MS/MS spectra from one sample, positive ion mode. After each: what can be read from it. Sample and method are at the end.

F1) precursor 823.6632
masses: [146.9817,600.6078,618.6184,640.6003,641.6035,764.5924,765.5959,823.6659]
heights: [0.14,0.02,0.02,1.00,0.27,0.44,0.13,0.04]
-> Likely formula C46H93N2O6P ([M+Na]+, ion C46H93N2NaO6P+). Elutes at 1419 s.
Peak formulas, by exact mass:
  146.9817: C2H5NaO4P+
  764.5924: C43H84NNaO6P+ (loss of C3H9N)
  823.6659: C46H93N2NaO6P+ precursor

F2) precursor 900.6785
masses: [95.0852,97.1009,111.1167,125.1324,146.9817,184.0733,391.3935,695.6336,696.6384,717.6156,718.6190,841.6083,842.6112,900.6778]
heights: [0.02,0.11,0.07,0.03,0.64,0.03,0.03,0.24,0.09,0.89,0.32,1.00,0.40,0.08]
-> Likely formula C52H96NO7P ([M+Na]+, ion C52H96NNaO7P+). Elutes at 1428 s.
Peak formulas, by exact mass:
  97.1009: C7H13+
  111.1167: C8H15+
  146.9817: C2H5NaO4P+
  695.6336: C47H83O3+
  841.6083: C49H87NaO7P+ (loss of C3H9N)
  900.6778: C52H96NNaO7P+ precursor

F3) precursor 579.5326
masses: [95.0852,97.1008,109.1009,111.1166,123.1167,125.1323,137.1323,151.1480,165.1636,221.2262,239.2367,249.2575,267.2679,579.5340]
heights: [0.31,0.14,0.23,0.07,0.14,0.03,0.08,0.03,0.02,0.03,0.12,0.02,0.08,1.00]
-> The ion is C37H71O4+. Elutes at 1446 s.
Peak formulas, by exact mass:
  95.0852: C7H11+
  97.1008: C7H13+
  109.1009: C8H13+
  111.1166: C8H15+
  123.1167: C9H15+
  125.1323: C9H17+
  137.1323: C10H17+
  151.1480: C11H19+
  165.1636: C12H21+
  221.2262: C16H29+
  239.2367: C16H31O+
  249.2575: C18H33+
  267.2679: C18H35O+
  579.5340: C37H71O4+ precursor

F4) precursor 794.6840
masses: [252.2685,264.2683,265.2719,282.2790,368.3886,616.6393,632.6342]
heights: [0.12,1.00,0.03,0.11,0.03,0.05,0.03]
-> Likely formula C48H93NO8 ([M+H-H2O]+, ion C48H92NO7+). Class: Sphingolipids. Elutes at 1462 s.
Peak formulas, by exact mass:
  252.2685: C17H34N+
  264.2683: C18H34N+
  282.2790: C18H36NO+
  616.6393: C42H82NO+

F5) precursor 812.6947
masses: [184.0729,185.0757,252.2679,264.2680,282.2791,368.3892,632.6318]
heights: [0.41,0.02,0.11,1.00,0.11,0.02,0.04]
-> Level 3: HexCer 18:1;O2/24:0 | C48H93NO8 | [M+H]+. Elutes at 1463 s.
Peak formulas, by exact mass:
  252.2679: C17H34N+
  264.2680: C18H34N+
  282.2791: C18H36NO+

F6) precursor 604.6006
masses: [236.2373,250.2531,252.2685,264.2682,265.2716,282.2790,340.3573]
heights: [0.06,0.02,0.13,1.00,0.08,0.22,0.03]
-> Fragments are those of a ceramide. Mass fits Cer 18:1;O2/22:0, C40H79NO3, as [M+H-H2O]+. Elutes at 1465 s.
Peak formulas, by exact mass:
  236.2373: C16H30N+
  252.2685: C17H34N+
  264.2682: C18H34N+
  282.2790: C18H36NO+

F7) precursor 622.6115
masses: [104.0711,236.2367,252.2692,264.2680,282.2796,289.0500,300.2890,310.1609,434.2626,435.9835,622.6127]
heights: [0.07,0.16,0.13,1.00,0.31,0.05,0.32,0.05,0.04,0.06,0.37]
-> Fragments are those of a ceramide. Mass fits Cer 18:1;O2/22:0, C40H79NO3, as [M+H]+. Elutes at 1467 s.
Peak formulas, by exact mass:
  104.0711: C4H10NO2+
  236.2367: C16H30N+
  264.2680: C18H34N+
  282.2796: C18H36NO+
  300.2890: C18H38NO2+
  622.6127: C40H80NO3+ precursor

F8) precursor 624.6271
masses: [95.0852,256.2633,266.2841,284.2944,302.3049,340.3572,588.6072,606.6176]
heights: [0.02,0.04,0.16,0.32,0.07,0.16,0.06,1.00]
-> C40H81NO3, seen as [M+H]+: Cer 40:0;O2. Elutes at 1485 s.
Peak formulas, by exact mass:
  95.0852: C7H11+
  256.2633: C16H34NO+
  266.2841: C18H36N+
  284.2944: C18H38NO+
  302.3049: C18H40NO2+
  340.3572: C22H46NO+
  588.6072: C40H78NO+ (loss of 2 H2O)
  606.6176: C40H80NO2+ (loss of H2O)

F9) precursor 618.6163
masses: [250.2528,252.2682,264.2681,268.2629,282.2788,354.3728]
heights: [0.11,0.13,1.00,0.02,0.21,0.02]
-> Head-group and chain ions give ceramide: Cer 18:1;O2/23:0, C41H81NO3, [M+H-H2O]+. Elutes at 1490 s.
Peak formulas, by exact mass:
  250.2528: C17H32N+
  252.2682: C17H34N+
  264.2681: C18H34N+
  282.2788: C18H36NO+

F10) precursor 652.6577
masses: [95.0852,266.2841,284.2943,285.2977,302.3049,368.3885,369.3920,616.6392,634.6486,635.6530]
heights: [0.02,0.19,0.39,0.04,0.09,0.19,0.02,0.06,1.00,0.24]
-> C42H85NO3, seen as [M+H]+: Cer 42:0;O2. Elutes at 1528 s.
Peak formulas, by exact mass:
  95.0852: C7H11+
  266.2841: C18H36N+
  284.2943: C18H38NO+
  302.3049: C18H40NO2+
  368.3885: C24H50NO+
  616.6392: C42H82NO+ (loss of 2 H2O)
  634.6486: C42H84NO2+ (loss of H2O)

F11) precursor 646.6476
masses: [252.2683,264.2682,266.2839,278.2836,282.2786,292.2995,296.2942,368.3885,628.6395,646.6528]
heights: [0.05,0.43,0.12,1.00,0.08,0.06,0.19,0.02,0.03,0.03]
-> Lipid: Cer 43:1;O2 (C43H85NO3, [M+H-H2O]+). Elutes at 1531 s.
Peak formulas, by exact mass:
  252.2683: C17H34N+
  264.2682: C18H34N+
  266.2839: C18H36N+
  278.2836: C19H36N+
  282.2786: C18H36NO+
  292.2995: C20H38N+
  296.2942: C19H38NO+
  646.6528: C43H84NO2+ precursor

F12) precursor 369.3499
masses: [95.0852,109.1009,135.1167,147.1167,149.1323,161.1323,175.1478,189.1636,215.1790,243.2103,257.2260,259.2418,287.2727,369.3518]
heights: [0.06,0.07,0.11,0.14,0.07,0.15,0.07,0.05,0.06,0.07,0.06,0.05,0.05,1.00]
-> The ion is C27H45+. Class: Steroids and steroid derivatives. Elutes at 1542 s.
Peak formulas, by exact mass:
  95.0852: C7H11+
  109.1009: C8H13+
  135.1167: C10H15+
  147.1167: C11H15+
  149.1323: C11H17+
  161.1323: C12H17+
  175.1478: C13H19+
  189.1636: C14H21+
  215.1790: C16H23+
  243.2103: C18H27+
  257.2260: C19H29+
  259.2418: C19H31+
  287.2727: C21H35+ (loss of C6H10)
  369.3518: C27H45+ precursor

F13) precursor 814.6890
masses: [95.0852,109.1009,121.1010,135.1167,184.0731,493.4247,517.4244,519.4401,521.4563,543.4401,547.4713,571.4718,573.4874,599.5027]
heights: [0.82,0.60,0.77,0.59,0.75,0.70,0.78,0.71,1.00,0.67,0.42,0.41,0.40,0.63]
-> Lipid: TG 48:5 (C51H88O6, [M+NH4]+). Elutes at 1550 s.
Peak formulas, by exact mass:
  95.0852: C7H11+
  109.1009: C8H13+
  121.1010: C9H13+
  135.1167: C10H15+
  493.4247: C31H57O4+
  517.4244: C33H57O4+
  519.4401: C33H59O4+
  521.4563: C33H61O4+
  543.4401: C35H59O4+
  547.4713: C35H63O4+
  571.4718: C37H63O4+
  573.4874: C37H65O4+
  599.5027: C39H67O4+

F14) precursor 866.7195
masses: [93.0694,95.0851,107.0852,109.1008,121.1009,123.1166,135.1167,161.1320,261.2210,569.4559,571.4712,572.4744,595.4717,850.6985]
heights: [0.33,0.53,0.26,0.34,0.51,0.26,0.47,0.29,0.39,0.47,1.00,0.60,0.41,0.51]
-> triacylglycerol; TG 52:7; C55H92O6; [M+NH4]+. Elutes at 1551 s.
Peak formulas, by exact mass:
  93.0694: C7H9+
  95.0851: C7H11+
  107.0852: C8H11+
  109.1008: C8H13+
  121.1009: C9H13+
  123.1166: C9H15+
  135.1167: C10H15+
  161.1320: C12H17+
  261.2210: C18H29O+
  569.4559: C37H61O4+
  571.4712: C37H63O4+
  595.4717: C39H63O4+

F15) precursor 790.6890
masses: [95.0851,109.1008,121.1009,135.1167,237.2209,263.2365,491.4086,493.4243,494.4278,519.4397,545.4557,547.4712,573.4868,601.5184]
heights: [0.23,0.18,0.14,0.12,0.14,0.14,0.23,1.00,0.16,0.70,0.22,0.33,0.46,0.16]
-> triacylglycerol; TG 46:3; C49H88O6; [M+NH4]+. Elutes at 1559 s.
Peak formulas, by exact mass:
  95.0851: C7H11+
  109.1008: C8H13+
  121.1009: C9H13+
  135.1167: C10H15+
  237.2209: C16H29O+
  263.2365: C18H31O+
  491.4086: C31H55O4+
  493.4243: C31H57O4+
  519.4397: C33H59O4+
  545.4557: C35H61O4+
  547.4712: C35H63O4+
  573.4868: C37H65O4+
  601.5184: C39H69O4+

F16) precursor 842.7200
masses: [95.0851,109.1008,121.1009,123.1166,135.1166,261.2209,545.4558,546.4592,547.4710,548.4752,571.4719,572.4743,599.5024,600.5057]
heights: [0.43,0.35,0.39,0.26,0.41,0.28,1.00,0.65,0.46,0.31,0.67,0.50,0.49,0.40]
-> triacylglycerol; TG 50:5; C53H92O6; [M+NH4]+. Elutes at 1568 s.
Peak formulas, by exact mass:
  95.0851: C7H11+
  109.1008: C8H13+
  121.1009: C9H13+
  123.1166: C9H15+
  135.1166: C10H15+
  261.2209: C18H29O+
  545.4558: C35H61O4+
  547.4710: C35H63O4+
  571.4719: C37H63O4+
  599.5024: C39H67O4+

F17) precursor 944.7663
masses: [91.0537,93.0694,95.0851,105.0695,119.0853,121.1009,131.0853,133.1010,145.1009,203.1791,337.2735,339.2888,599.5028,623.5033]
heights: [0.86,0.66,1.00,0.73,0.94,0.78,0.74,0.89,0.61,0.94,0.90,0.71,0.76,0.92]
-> Level 3: TG 58:10 | C61H98O6 | [M+NH4]+. Elutes at 1593 s.
Peak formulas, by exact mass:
  91.0537: C7H7+
  93.0694: C7H9+
  95.0851: C7H11+
  105.0695: C8H9+
  119.0853: C9H11+
  121.1009: C9H13+
  131.0853: C10H11+
  133.1010: C10H13+
  145.1009: C11H13+
  203.1791: C15H23+
  337.2735: C21H37O3+
  339.2888: C21H39O3+
  599.5028: C39H67O4+
  623.5033: C41H67O4+

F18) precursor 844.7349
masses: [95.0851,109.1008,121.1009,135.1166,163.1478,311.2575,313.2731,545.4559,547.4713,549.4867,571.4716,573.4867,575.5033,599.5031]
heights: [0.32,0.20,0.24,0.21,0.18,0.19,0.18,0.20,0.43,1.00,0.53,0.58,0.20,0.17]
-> Level 3: TG 50:4 | C53H94O6 | [M+NH4]+. Elutes at 1611 s.
Peak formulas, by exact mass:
  95.0851: C7H11+
  109.1008: C8H13+
  121.1009: C9H13+
  135.1166: C10H15+
  163.1478: C12H19+
  311.2575: C19H35O3+
  313.2731: C19H37O3+
  545.4559: C35H61O4+
  547.4713: C35H63O4+
  549.4867: C35H65O4+
  571.4716: C37H63O4+
  573.4867: C37H65O4+
  575.5033: C37H67O4+
  599.5031: C39H67O4+

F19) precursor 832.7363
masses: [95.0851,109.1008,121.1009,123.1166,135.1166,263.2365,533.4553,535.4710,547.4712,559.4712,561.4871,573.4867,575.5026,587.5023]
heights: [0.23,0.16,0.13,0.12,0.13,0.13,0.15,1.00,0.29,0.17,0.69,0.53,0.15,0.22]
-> triacylglycerol; TG 49:3; C52H94O6; [M+NH4]+. Elutes at 1614 s.
Peak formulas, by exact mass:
  95.0851: C7H11+
  109.1008: C8H13+
  121.1009: C9H13+
  123.1166: C9H15+
  135.1166: C10H15+
  263.2365: C18H31O+
  533.4553: C34H61O4+
  535.4710: C34H63O4+
  547.4712: C35H63O4+
  559.4712: C36H63O4+
  561.4871: C36H65O4+
  573.4867: C37H65O4+
  575.5026: C37H67O4+
  587.5023: C38H67O4+

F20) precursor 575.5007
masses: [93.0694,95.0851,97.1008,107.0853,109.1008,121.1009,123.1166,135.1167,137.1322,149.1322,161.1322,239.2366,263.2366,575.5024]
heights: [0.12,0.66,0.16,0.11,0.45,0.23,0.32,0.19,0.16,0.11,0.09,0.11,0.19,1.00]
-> The ion is C37H67O4+. Class: Glycerolipids. Possibly an in-source product of F18. Elutes at 1614 s.
Peak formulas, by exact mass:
  93.0694: C7H9+
  95.0851: C7H11+
  97.1008: C7H13+
  107.0853: C8H11+
  109.1008: C8H13+
  121.1009: C9H13+
  123.1166: C9H15+
  135.1167: C10H15+
  137.1322: C10H17+
  149.1322: C11H17+
  161.1322: C12H17+
  239.2366: C16H31O+
  263.2366: C18H31O+
  575.5024: C37H67O4+ precursor

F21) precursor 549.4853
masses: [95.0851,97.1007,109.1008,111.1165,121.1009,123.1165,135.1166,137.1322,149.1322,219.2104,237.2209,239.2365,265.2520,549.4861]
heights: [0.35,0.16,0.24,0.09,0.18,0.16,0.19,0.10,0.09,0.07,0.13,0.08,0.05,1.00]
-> The ion is C35H65O4+. Class: Glycerolipids. Elutes at 1626 s.
Peak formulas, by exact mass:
  95.0851: C7H11+
  97.1007: C7H13+
  109.1008: C8H13+
  111.1165: C8H15+
  121.1009: C9H13+
  123.1165: C9H15+
  135.1166: C10H15+
  137.1322: C10H17+
  149.1322: C11H17+
  219.2104: C16H27+
  237.2209: C16H29O+
  239.2365: C16H31O+
  265.2520: C18H33O+
  549.4861: C35H65O4+ precursor

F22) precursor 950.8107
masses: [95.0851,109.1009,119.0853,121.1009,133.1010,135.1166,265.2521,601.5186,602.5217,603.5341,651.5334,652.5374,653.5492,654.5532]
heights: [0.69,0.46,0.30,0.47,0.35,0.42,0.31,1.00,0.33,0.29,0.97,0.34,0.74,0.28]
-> [M+NH4]+ of TG 58:7, C61H104O6 (rule-based lipid annotation). Elutes at 1645 s.
Peak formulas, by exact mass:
  95.0851: C7H11+
  109.1009: C8H13+
  119.0853: C9H11+
  121.1009: C9H13+
  133.1010: C10H13+
  135.1166: C10H15+
  265.2521: C18H33O+
  601.5186: C39H69O4+
  603.5341: C39H71O4+
  651.5334: C43H71O4+
  653.5492: C43H73O4+

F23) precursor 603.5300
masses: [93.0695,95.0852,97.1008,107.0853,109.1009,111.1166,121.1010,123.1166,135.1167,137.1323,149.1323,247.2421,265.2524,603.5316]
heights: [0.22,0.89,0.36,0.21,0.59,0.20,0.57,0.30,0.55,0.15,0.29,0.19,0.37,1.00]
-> The ion is C39H71O4+. Elutes at 1658 s.
Peak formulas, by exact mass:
  93.0695: C7H9+
  95.0852: C7H11+
  97.1008: C7H13+
  107.0853: C8H11+
  109.1009: C8H13+
  111.1166: C8H15+
  121.1010: C9H13+
  123.1166: C9H15+
  135.1167: C10H15+
  137.1323: C10H17+
  149.1323: C11H17+
  247.2421: C18H31+
  265.2524: C18H33O+
  603.5316: C39H71O4+ precursor

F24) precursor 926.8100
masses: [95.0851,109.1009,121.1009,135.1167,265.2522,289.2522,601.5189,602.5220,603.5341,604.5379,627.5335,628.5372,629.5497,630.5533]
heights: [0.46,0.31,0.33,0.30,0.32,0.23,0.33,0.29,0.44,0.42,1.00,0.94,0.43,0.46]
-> Level 3: TG 56:5 | C59H104O6 | [M+NH4]+. Elutes at 1662 s.
Peak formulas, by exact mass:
  95.0851: C7H11+
  109.1009: C8H13+
  121.1009: C9H13+
  135.1167: C10H15+
  265.2522: C18H33O+
  289.2522: C20H33O+
  601.5189: C39H69O4+
  603.5341: C39H71O4+
  627.5335: C41H71O4+
  629.5497: C41H73O4+

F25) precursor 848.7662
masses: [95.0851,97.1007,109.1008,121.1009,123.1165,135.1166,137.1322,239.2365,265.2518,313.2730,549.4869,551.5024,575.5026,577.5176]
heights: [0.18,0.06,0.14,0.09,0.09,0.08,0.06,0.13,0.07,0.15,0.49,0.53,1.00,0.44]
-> triacylglycerol; TG 50:2; C53H98O6; [M+NH4]+. Elutes at 1670 s.
Peak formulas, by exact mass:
  95.0851: C7H11+
  97.1007: C7H13+
  109.1008: C8H13+
  121.1009: C9H13+
  123.1165: C9H15+
  135.1166: C10H15+
  137.1322: C10H17+
  239.2365: C16H31O+
  265.2518: C18H33O+
  313.2730: C19H37O3+
  549.4869: C35H65O4+
  551.5024: C35H67O4+
  575.5026: C37H67O4+
  577.5176: C37H69O4+

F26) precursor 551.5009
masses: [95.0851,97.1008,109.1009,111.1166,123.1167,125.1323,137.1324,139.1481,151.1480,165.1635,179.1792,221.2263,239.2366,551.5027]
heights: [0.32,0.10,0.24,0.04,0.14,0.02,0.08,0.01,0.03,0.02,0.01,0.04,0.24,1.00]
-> The ion is C35H67O4+. Elutes at 1683 s.
Peak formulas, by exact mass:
  95.0851: C7H11+
  97.1008: C7H13+
  109.1009: C8H13+
  111.1166: C8H15+
  123.1167: C9H15+
  125.1323: C9H17+
  137.1324: C10H17+
  151.1480: C11H19+
  165.1635: C12H21+
  221.2263: C16H29+
  239.2366: C16H31O+
  551.5027: C35H67O4+ precursor

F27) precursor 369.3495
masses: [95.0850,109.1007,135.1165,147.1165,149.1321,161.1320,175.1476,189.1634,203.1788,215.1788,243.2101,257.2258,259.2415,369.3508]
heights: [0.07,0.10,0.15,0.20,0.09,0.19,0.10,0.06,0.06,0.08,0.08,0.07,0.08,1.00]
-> The ion is C27H45+. Class: Steroids and steroid derivatives. Elutes at 1686 s.
Peak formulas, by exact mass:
  95.0850: C7H11+
  109.1007: C8H13+
  135.1165: C10H15+
  147.1165: C11H15+
  149.1321: C11H17+
  161.1320: C12H17+
  175.1476: C13H19+
  189.1634: C14H21+
  203.1788: C15H23+
  215.1788: C16H23+
  243.2101: C18H27+
  257.2258: C19H29+
  259.2415: C19H31+
  369.3508: C27H45+ precursor

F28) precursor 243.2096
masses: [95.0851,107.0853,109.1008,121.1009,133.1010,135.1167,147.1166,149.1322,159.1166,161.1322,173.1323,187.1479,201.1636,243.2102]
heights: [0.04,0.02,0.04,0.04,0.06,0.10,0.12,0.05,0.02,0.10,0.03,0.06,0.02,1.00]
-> The ion is C18H27+. Elutes at 1700 s.
Peak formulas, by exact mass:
  95.0851: C7H11+
  107.0853: C8H11+
  109.1008: C8H13+
  121.1009: C9H13+
  133.1010: C10H13+
  135.1167: C10H15+
  147.1166: C11H15+ (loss of C7H12)
  149.1322: C11H17+ (loss of C7H10)
  159.1166: C12H15+ (loss of C6H12)
  161.1322: C12H17+ (loss of C6H10)
  173.1323: C13H17+ (loss of C5H10)
  187.1479: C14H19+ (loss of C4H8)
  201.1636: C15H21+ (loss of C3H6)
  243.2102: C18H27+ precursor

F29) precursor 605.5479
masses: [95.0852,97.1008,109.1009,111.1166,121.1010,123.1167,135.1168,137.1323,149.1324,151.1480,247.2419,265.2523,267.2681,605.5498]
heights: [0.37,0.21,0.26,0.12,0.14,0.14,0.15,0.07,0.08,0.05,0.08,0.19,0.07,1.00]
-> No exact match. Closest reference: DG 34:1 ([M+H-H2O]+ 577.5190), shifted by +28.0313 (+C2H4). That gives C39H73O4+. Treat the relationship as a lead only. Elutes at 1708 s.
Peak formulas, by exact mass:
  95.0852: C7H11+
  97.1008: C7H13+
  109.1009: C8H13+
  111.1166: C8H15+
  121.1010: C9H13+
  123.1167: C9H15+
  135.1168: C10H15+
  137.1323: C10H17+
  149.1324: C11H17+
  151.1480: C11H19+
  247.2419: C18H31+
  265.2523: C18H33O+
  267.2681: C18H35O+
  605.5498: C39H73O4+ precursor

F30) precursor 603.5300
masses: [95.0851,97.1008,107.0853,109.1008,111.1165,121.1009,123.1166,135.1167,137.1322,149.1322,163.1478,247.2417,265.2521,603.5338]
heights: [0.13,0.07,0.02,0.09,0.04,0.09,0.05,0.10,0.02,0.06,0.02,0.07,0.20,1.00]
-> The ion is C39H71O4+. Elutes at 1712 s.
Peak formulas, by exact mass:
  95.0851: C7H11+
  97.1008: C7H13+
  107.0853: C8H11+
  109.1008: C8H13+
  111.1165: C8H15+
  121.1009: C9H13+
  123.1166: C9H15+
  135.1167: C10H15+
  137.1322: C10H17+
  149.1322: C11H17+
  163.1478: C12H19+
  247.2417: C18H31+
  265.2521: C18H33O+
  603.5338: C39H71O4+ precursor

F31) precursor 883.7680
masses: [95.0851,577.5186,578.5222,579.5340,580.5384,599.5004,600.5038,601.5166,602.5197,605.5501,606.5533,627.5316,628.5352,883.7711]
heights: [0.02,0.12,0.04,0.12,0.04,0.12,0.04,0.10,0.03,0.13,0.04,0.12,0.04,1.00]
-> Likely formula C55H104O6 ([M+Na]+, ion C55H104NaO6+). Elutes at 1713 s.
Peak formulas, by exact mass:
  95.0851: C7H11+
  577.5186: C37H69O4+
  579.5340: C37H71O4+
  599.5004: C37H68NaO4+
  605.5501: C39H73O4+
  627.5316: C39H72NaO4+
  883.7711: C55H104NaO6+ precursor

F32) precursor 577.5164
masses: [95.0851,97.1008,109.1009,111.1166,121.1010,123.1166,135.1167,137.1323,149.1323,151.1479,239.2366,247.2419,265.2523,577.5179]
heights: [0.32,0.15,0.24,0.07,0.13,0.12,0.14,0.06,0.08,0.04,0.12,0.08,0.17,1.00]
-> The ion is C37H69O4+. Class: Glycerolipids. Elutes at 1714 s.
Peak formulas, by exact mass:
  95.0851: C7H11+
  97.1008: C7H13+
  109.1009: C8H13+
  111.1166: C8H15+
  121.1010: C9H13+
  123.1166: C9H15+
  135.1167: C10H15+
  137.1323: C10H17+
  149.1323: C11H17+
  151.1479: C11H19+
  239.2366: C16H31O+
  247.2419: C18H31+
  265.2523: C18H33O+
  577.5179: C37H69O4+ precursor

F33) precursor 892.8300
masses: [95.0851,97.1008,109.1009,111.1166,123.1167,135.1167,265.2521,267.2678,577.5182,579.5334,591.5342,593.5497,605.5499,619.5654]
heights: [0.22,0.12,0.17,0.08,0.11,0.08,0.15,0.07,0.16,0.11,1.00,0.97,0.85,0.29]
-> [M+NH4]+ of TG 53:1, C56H106O6 (rule-based lipid annotation). Elutes at 1724 s.
Peak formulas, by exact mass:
  95.0851: C7H11+
  97.1008: C7H13+
  109.1009: C8H13+
  111.1166: C8H15+
  123.1167: C9H15+
  135.1167: C10H15+
  265.2521: C18H33O+
  267.2678: C18H35O+
  577.5182: C37H69O4+
  579.5334: C37H71O4+
  591.5342: C38H71O4+
  593.5497: C38H73O4+
  605.5499: C39H73O4+
  619.5654: C40H75O4+

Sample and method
Organism or sample type: Homo sapiens
Acquired on: LTQ Velos ETD
This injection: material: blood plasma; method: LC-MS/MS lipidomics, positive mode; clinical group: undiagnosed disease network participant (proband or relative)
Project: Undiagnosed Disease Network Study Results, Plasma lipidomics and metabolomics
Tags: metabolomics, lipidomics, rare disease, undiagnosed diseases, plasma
